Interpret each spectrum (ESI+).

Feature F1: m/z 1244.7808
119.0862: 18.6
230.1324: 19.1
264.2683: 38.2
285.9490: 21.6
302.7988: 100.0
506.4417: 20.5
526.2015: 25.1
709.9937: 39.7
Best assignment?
No confident match or formula. Observed at 580 s. Collision energy 30.

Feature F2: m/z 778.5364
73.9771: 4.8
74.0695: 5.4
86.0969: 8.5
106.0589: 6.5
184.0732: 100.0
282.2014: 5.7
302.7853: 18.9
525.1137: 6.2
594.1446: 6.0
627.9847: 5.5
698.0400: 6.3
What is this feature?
Fragments are those of a phosphatidylcholine. Mass fits PC 36:6, C44H76NO8P, as [M+H]+. Only the total of carbons and double bonds is known. Observed at 576 s. Collision energy 30.
Assigned peaks: 184.0732 C5H15NO4P+; 86.0969 C5H12N+

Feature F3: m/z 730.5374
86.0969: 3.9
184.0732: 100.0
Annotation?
Composition C40H77NO8P+; not identified further. Class: Glycerophospholipids. Observed at 577 s. Collision energy 30.
Assigned peaks: 184.0732 C5H15NO4P+

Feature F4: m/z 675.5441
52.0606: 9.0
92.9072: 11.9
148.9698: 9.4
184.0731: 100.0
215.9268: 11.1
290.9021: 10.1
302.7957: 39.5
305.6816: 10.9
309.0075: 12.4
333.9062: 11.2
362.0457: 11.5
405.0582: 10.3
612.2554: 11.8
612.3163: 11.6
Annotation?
Fragments are those of a sphingomyelin. Mass fits SM 32:1;O2, C37H75N2O6P, as [M+H]+. Sum composition; the individual chains are not resolved. Observed at 580 s. Collision energy 30.
Assigned peaks: 184.0731 C5H15NO4P+

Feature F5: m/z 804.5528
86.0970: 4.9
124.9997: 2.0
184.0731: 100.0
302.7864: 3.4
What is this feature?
[M+H]+ of PC 38:7, C46H78NO8P (rule-based lipid annotation). Sum composition; the individual chains are not resolved. Observed at 577 s. Collision energy 30.
Assigned peaks: 184.0731 C5H15NO4P+; 86.0970 C5H12N+

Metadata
MS platform: Thermo Q Exactive HF-X Orbitrap
Run type: pooled QC
Method: data-dependent MS2, positive mode
This injection: material: Hep3B Cells; chromatography: Reversed phase; Thermo Accucore C30 (150 x 2.1mm,2.6um)
Project: Hep3B PNPLA3 wild type and PNPLA3(I148M) lipidomics
